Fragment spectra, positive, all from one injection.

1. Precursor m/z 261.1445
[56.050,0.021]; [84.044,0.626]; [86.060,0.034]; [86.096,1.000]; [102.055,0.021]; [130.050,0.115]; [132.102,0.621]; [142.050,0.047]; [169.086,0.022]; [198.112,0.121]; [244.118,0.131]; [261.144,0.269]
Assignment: [M+H]+ of gamma-Glutamylleucine (C11H20N2O5); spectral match. CC(C)CC(NC(=O)CCC(N)C(=O)O)C(=O)O No standard was run, so an isomer is possible. Compound class: Organic acids and derivatives / Carboxylic acids and derivatives. RT = 197 s.
Fragment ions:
- 261.144 C11H21N2O5+ (precursor)
- 244.118 C11H18NO5+ (loss of NH3)
- 198.112 C10H16NO3+ (loss of CH5NO2)
- 169.086 C9H13O3+ (loss of C2H8N2O2)
- 142.050 C6H8NO3+
- 132.102 C6H14NO2+
- 130.050 C5H8NO3+
- 102.055 C4H8NO2+
- 86.096 C5H12N+
- 86.060 C4H8NO+
- 84.044 C4H6NO+
- 56.050 C3H6N+

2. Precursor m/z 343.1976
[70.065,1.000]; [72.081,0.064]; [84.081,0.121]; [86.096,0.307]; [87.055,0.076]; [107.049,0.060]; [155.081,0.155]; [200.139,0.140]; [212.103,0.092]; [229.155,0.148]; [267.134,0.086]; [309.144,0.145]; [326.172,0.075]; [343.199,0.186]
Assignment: Ion C15H27N4O5+, likely [M+H]+ of C15H26N4O5; structure open. Likely class: Carboxylic acids and derivatives. (p = 0.99). RT = 203 s.
Fragment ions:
- 343.199 C15H27N4O5+ (precursor)
- 326.172 C15H24N3O5+ (loss of NH3)
- 267.134 C13H19N2O4+ (loss of C2H8N2O)
- 229.155 C11H21N2O3+
- 212.103 C9H14N3O3+
- 200.139 C9H18N3O2+
- 155.081 C7H11N2O2+
- 107.049 C7H7O+
- 87.055 C3H7N2O+
- 86.096 C5H12N+
- 84.081 C5H10N+
- 72.081 C4H10N+
- 70.065 C4H8N+
Ranked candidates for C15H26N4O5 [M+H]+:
- Asn-Ile-Pro, CCC(C)C(NC(=O)C(N)CC(N)=O)C(=O)N1CCCC1C(=O)O: 0.12
- Asn-Leu-Pro, CC(C)CC(NC(=O)C(N)CC(N)=O)C(=O)N1CCCC1C(=O)O: 0.05
- other: 0.83

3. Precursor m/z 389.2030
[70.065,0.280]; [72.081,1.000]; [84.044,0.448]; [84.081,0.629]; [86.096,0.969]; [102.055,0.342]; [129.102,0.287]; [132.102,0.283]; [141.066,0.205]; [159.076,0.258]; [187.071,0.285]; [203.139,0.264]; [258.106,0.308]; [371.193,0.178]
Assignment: Ion C16H29N4O7+, likely [M+H]+ of C16H28N4O7; structure open. (p = 0.98). RT = 199 s.
Fragment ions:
- 371.193 C16H27N4O6+ (loss of H2O)
- 203.139 C9H19N2O3+
- 187.071 C7H11N2O4+
- 159.076 C6H11N2O3+
- 141.066 C6H9N2O2+
- 132.102 C6H14NO2+
- 129.102 C6H13N2O+
- 102.055 C4H8NO2+
- 86.096 C5H12N+
- 84.081 C5H10N+
- 84.044 C4H6NO+
- 72.081 C4H10N+
- 70.065 C4H8N+

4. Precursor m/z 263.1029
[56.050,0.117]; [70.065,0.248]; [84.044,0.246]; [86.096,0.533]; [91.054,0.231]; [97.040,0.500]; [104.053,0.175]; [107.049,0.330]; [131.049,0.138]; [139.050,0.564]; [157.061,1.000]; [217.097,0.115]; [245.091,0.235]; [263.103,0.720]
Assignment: Ion C13H15N2O4+; neutral C13H14N2O4, RDBE 8; structure open. RT = 209 s.
Fragment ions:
- 263.103 C13H15N2O4+ (precursor)
- 245.091 C13H13N2O3+ (loss of H2O)
- 217.097 C12H13N2O2+ (loss of CH2O2)
- 157.061 C6H9N2O3+
- 139.050 C6H7N2O2+
- 131.049 C9H7O+
- 107.049 C7H7O+
- 97.040 C4H5N2O+
- 91.054 C7H7+
- 84.044 C4H6NO+
- 70.065 C4H8N+
- 56.050 C3H6N+

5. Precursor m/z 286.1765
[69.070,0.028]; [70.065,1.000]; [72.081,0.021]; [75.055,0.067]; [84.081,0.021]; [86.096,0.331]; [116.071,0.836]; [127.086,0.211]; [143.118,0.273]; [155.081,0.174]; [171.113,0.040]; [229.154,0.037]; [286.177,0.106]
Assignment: Ion C13H24N3O4+, likely [M+H]+ of C13H23N3O4; structure open. (p = 0.96). RT = 208 s.
Fragment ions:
- 286.177 C13H24N3O4+ (precursor)
- 155.081 C7H11N2O2+
- 143.118 C7H15N2O+
- 127.086 C6H11N2O+
- 116.071 C5H10NO2+
- 86.096 C5H12N+
- 75.055 C2H7N2O+
- 70.065 C4H8N+
Ranked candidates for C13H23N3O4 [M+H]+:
- Gly-Pro-Ile, CCC(C)C(NC(=O)C1CCCN1C(=O)CN)C(=O)O: 0.15
- Gly-Pro-Leu, CC(C)CC(NC(=O)C1CCCN1C(=O)CN)C(=O)O: 0.10
- other: 0.75

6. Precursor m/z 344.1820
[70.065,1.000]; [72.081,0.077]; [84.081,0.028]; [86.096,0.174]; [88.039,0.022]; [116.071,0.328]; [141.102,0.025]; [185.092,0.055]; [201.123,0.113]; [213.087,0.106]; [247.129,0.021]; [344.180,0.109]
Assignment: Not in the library, but it fragments like H-Pro-Val-OH (CC(C)C(NC(=O)C1CCCN1)C(=O)O) offset by +129.0426 = +C5H7NO3. (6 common, 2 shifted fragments) So [M+H]+ of C15H25N3O6. Treat the relationship as a lead only. RT = 211 s.
Fragment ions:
- 344.180 C15H26N3O6+ (precursor)
- 247.129 C10H19N2O5+ (loss of C5H7NO)
- 213.087 C9H13N2O4+
- 201.123 C9H17N2O3+
- 116.071 C5H10NO2+
- 86.096 C5H12N+
- 84.081 C5H10N+
- 72.081 C4H10N+
- 70.065 C4H8N+

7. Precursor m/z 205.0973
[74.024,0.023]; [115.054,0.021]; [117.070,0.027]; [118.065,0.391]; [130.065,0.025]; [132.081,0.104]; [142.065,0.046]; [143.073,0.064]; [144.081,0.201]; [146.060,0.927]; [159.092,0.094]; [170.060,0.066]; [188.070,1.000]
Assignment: Neutral formula C11H12N2O2 ([M+H]+); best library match Tryptophan, SMILES NC(Cc1c[nH]c2ccccc12)C(=O)O. Compound class: Organoheterocyclic compounds / Indoles and derivatives. RT = 197 s.
Fragment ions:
- 188.070 C11H10NO2+ (loss of NH3)
- 170.060 C11H8NO+ (loss of H2O + NH3)
- 159.092 C10H11N2+ tryptophan immonium
- 146.060 C9H8NO+ (loss of C2H5NO)
- 144.081 C10H10N+ (loss of CH3NO2)
- 142.065 C10H8N+ (loss of CH5NO2)
- 132.081 C9H10N+ (*Cc1c[nH]c2ccccc12)
- 130.065 C9H8N+ indolylmethyl (quinolinium)
- 118.065 C8H8N+ (*c1c[nH]c2ccccc12)
- 117.070 C9H9+ (loss of C2H4N2O2)
- 115.054 C9H7+ (loss of C2H6N2O2)
- 74.024 C2H4NO2+

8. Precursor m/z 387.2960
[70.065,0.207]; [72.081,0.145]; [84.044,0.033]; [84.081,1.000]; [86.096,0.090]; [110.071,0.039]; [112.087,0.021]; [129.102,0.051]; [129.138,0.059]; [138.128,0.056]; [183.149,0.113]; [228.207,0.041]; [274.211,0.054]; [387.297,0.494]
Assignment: Ion C19H39N4O4+, likely [M+H]+ of C19H38N4O4; structure open. Likely class: Carboxylic acids and derivatives. (p = 0.95). RT = 195 s.
Fragment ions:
- 387.297 C19H39N4O4+ (precursor)
- 228.207 C12H26N3O+
- 183.149 C10H19N2O+
- 138.128 C9H16N+
- 129.138 C7H17N2+
- 129.102 C6H13N2O+
- 86.096 C5H12N+
- 84.081 C5H10N+
- 72.081 C4H10N+
- 70.065 C4H8N+

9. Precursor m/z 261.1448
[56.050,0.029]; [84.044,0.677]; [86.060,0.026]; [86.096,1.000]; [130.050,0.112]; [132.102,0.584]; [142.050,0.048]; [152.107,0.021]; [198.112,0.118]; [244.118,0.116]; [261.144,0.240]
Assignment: [M+H]+, C11H20N2O5, CC(C)CC(NC(=O)CCC(N)C(=O)O)C(=O)O, gamma-Glutamylleucine [level 2] Regioisomers cannot be ruled out by MS2. (Carboxylic acids and derivatives). RT = 211 s.
Fragment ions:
- 261.144 C11H21N2O5+ (precursor)
- 244.118 C11H18NO5+ (loss of NH3)
- 198.112 C10H16NO3+ (loss of CH5NO2)
- 152.107 C9H14NO+
- 142.050 C6H8NO3+
- 132.102 C6H14NO2+
- 130.050 C5H8NO3+
- 86.096 C5H12N+
- 86.060 C4H8NO+
- 84.044 C4H6NO+
- 56.050 C3H6N+

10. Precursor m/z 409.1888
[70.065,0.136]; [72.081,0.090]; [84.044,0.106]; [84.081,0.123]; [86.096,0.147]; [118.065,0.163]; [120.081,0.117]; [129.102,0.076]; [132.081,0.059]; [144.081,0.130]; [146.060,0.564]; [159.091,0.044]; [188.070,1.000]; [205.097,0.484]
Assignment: Ion formula C22H25N4O4+; adduct and structure open. Likely class: Indoles and derivatives. (p = 1.00). RT = 195 s.
Fragment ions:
- 205.097 C11H13N2O2+
- 188.070 C11H10NO2+
- 159.091 C10H11N2+
- 146.060 C9H8NO+
- 144.081 C10H10N+
- 132.081 C9H10N+
- 129.102 C6H13N2O+
- 120.081 C8H10N+
- 118.065 C8H8N+
- 86.096 C5H12N+
- 84.081 C5H10N+
- 84.044 C4H6NO+
- 72.081 C4H10N+
- 70.065 C4H8N+
Ranked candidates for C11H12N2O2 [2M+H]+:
- Tryptophan, NC(Cc1c[nH]c2ccccc12)C(=O)O: 0.30
- other: 0.70

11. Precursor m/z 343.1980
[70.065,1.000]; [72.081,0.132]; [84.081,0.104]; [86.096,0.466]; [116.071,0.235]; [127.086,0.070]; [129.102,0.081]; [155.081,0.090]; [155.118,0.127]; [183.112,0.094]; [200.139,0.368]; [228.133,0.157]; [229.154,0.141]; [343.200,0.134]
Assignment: Ion C15H27N4O5+, likely [M+H]+ of C15H26N4O5; structure open. Likely class: Carboxylic acids and derivatives. (p = 0.99). RT = 209 s.
Fragment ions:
- 343.200 C15H27N4O5+ (precursor)
- 229.154 C11H21N2O3+
- 228.133 C10H18N3O3+
- 200.139 C9H18N3O2+
- 183.112 C9H15N2O2+
- 155.118 C8H15N2O+
- 155.081 C7H11N2O2+
- 129.102 C6H13N2O+
- 127.086 C6H11N2O+
- 116.071 C5H10NO2+
- 86.096 C5H12N+
- 84.081 C5H10N+
- 72.081 C4H10N+
- 70.065 C4H8N+
Ranked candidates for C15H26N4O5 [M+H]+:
- Asn-Ile-Pro, CCC(C)C(NC(=O)C(N)CC(N)=O)C(=O)N1CCCC1C(=O)O: 0.30
- other: 0.70

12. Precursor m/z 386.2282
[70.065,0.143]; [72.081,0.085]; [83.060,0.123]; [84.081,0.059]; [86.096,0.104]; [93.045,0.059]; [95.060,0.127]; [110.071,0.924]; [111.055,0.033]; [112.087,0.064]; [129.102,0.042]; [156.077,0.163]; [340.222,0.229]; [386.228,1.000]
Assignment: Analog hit: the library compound | CCCCCC(C)NC(Cc1cnc[nH]1)C(=O)O | [M+H]+ | delta +132.0423 | +C5H8O4. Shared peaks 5, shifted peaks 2. Likely C18H31N3O6, observed as [M+H]+. The scaffold is a hypothesis. RT = 199 s.
Fragment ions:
- 386.228 C18H32N3O6+ (precursor)
- 340.222 C17H30N3O4+ (loss of CH2O2)
- 156.077 C6H10N3O2+
- 112.087 C5H10N3+
- 110.071 C5H8N3+
- 95.060 C5H7N2+
- 93.045 C5H5N2+
- 83.060 C4H7N2+

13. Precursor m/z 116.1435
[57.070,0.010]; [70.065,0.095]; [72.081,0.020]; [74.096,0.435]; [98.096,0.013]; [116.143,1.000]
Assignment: Ion C7H18N+, likely [M+H]+ of C7H17N; structure open. Likely class: Organonitrogen compounds. (p = 0.96). RT = 194 s.
Fragment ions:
- 116.143 C7H18N+ (precursor)
- 74.096 C4H12N+ (loss of C3H6)
- 72.081 C4H10N+ (loss of C3H8)
Ranked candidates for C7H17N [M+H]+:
- N,N-diethylpropan-2-amine, CCN(CC)C(C)C: 0.10
- CCCN(CC)CC: 0.06
- other: 0.84

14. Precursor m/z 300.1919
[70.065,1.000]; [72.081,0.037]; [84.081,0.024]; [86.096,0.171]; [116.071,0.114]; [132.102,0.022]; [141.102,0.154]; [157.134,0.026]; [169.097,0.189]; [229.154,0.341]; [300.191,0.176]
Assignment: Level 3: related to the [M+H]+ ion of diprotin A, CCC(C)C(N)C(=O)N1CCCC1C(=O)NC(C(=O)O)C(C)CC, with -C3H6 (-42.0470 Da). (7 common, 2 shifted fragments) So [M+H]+ of C14H25N3O4. RT = 204 s.
Fragment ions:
- 300.191 C14H26N3O4+ (precursor)
- 229.154 C11H21N2O3+ (loss of C3H5NO)
- 169.097 C8H13N2O2+
- 141.102 C7H13N2O+
- 132.102 C6H14NO2+
- 116.071 C5H10NO2+
- 86.096 C5H12N+
- 84.081 C5H10N+
- 72.081 C4H10N+
- 70.065 C4H8N+

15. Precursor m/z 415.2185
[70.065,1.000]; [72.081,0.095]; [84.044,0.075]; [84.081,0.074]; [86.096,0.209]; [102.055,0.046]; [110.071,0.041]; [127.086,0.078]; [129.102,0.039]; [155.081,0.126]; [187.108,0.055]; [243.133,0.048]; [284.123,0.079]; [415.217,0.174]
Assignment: Ion C18H31N4O7+, likely [M+H]+ of C18H30N4O7; structure open. Likely class: Polypeptides. (p = 0.97). RT = 203 s.
Fragment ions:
- 415.217 C18H31N4O7+ (precursor)
- 243.133 C11H19N2O4+
- 187.108 C8H15N2O3+
- 155.081 C7H11N2O2+
- 127.086 C6H11N2O+
- 110.071 C5H8N3+
- 102.055 C4H8NO2+
- 86.096 C5H12N+
- 84.081 C5H10N+
- 84.044 C4H6NO+
- 72.081 C4H10N+
- 70.065 C4H8N+
Ranked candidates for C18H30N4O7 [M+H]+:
- CCC(C)C(NC(=O)C(CCC(=O)O)NC(=O)CNC(=O)C1CCCN1)C(=O)O (in silico): 0.10
- CC(C)CC(NC(=O)C(CCC(=O)O)NC(=O)CNC(=O)C1CCCN1)C(=O)O (in silico): 0.09
- other: 0.81

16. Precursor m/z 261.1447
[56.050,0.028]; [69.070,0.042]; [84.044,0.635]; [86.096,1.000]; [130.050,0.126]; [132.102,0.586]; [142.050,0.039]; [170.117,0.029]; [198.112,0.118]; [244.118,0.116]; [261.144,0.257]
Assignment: Level 2: gamma-Glutamylleucine | C11H20N2O5 | [M+H]+ | CC(C)CC(NC(=O)CCC(N)C(=O)O)C(=O)O A positional isomer or stereoisomer could give the same spectrum. Class: Carboxylic acids and derivatives. RT = 204 s.
Fragment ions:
- 261.144 C11H21N2O5+ (precursor)
- 244.118 C11H18NO5+ (loss of NH3)
- 198.112 C10H16NO3+ (loss of CH5NO2)
- 170.117 C9H16NO2+ (loss of C2H5NO3)
- 142.050 C6H8NO3+
- 132.102 C6H14NO2+
- 130.050 C5H8NO3+
- 86.096 C5H12N+
- 84.044 C4H6NO+
- 56.050 C3H6N+

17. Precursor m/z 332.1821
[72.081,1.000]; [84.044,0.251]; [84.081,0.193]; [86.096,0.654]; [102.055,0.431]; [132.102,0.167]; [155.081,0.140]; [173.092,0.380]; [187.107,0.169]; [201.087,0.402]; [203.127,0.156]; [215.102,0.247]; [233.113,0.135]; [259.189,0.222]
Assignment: Ion C14H26N3O6+, likely [M+H]+ of C14H25N3O6; structure open. (p = 0.97). RT = 200 s.
Fragment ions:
- 233.113 C9H17N2O5+ (loss of C5H9NO)
- 215.102 C9H15N2O4+
- 203.127 C10H19O4+
- 201.087 C8H13N2O4+
- 187.107 C8H15N2O3+
- 173.092 C7H13N2O3+
- 155.081 C7H11N2O2+
- 132.102 C6H14NO2+
- 102.055 C4H8NO2+
- 86.096 C5H12N+
- 84.081 C5H10N+
- 84.044 C4H6NO+
- 72.081 C4H10N+

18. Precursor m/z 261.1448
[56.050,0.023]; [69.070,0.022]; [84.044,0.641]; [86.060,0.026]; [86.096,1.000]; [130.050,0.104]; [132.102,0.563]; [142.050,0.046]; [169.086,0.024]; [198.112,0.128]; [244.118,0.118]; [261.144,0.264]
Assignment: [M+H]+ of gamma-Glutamylleucine (C11H20N2O5); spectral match. CC(C)CC(NC(=O)CCC(N)C(=O)O)C(=O)O A positional isomer or stereoisomer could give the same spectrum. Class: Organic acids and derivatives > Carboxylic acids and derivatives. RT = 207 s.
Fragment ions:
- 261.144 C11H21N2O5+ (precursor)
- 244.118 C11H18NO5+ (loss of NH3)
- 198.112 C10H16NO3+ (loss of CH5NO2)
- 169.086 C9H13O3+ (loss of C2H8N2O2)
- 142.050 C6H8NO3+
- 132.102 C6H14NO2+
- 130.050 C5H8NO3+
- 86.096 C5H12N+
- 86.060 C4H8NO+
- 84.044 C4H6NO+
- 56.050 C3H6N+

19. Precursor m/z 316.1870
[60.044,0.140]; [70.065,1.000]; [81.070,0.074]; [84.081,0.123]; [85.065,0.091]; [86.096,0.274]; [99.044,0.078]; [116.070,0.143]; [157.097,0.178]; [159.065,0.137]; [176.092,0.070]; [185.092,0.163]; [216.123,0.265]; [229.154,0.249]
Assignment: Ion C14H26N3O5+, likely [M+H]+ of C14H25N3O5; structure open. (p = 0.97). RT = 203 s.
Fragment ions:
- 229.154 C11H21N2O3+ (loss of C3H5NO2)
- 216.123 C10H18NO4+
- 185.092 C8H13N2O3+
- 176.092 C7H14NO4+
- 159.065 C7H11O4+
- 157.097 C7H13N2O2+
- 116.070 C5H10NO2+
- 99.044 C5H7O2+
- 86.096 C5H12N+
- 85.065 C5H9O+
- 84.081 C5H10N+
- 81.070 C6H9+
- 70.065 C4H8N+
- 60.044 C2H6NO+
Ranked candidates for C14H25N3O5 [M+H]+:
- Ser-Pro-Ile, CCC(C)C(NC(=O)C1CCCN1C(=O)C(N)CO)C(=O)O: 0.07
- Ser-Pro-Leu, CC(C)CC(NC(=O)C1CCCN1C(=O)C(N)CO)C(=O)O: 0.05
- other: 0.88

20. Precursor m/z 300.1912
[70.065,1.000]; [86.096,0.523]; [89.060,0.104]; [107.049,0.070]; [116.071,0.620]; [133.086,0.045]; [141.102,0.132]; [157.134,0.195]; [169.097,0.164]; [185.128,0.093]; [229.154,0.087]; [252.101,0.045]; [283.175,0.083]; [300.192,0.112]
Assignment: Ion C14H26N3O4+, likely [M+H]+ of C14H25N3O4; structure open. Likely class: Carboxylic acids and derivatives. (p = 1.00). RT = 212 s.
Fragment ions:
- 300.192 C14H26N3O4+ (precursor)
- 229.154 C11H21N2O3+ (loss of C3H5NO)
- 185.128 C9H17N2O2+
- 169.097 C8H13N2O2+
- 157.134 C8H17N2O+
- 141.102 C7H13N2O+
- 116.071 C5H10NO2+
- 107.049 C7H7O+
- 86.096 C5H12N+
- 70.065 C4H8N+
Ranked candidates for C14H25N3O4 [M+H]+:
- Ala-Ile-Pro, CCC(C)C(NC(=O)C(C)N)C(=O)N1CCCC1C(=O)O: 0.21
- Ala-Leu-Pro, CC(C)CC(NC(=O)C(C)N)C(=O)N1CCCC1C(=O)O: 0.07
- other: 0.72

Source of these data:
Source: Mus musculus
Acquired on: Q Exactive
Title: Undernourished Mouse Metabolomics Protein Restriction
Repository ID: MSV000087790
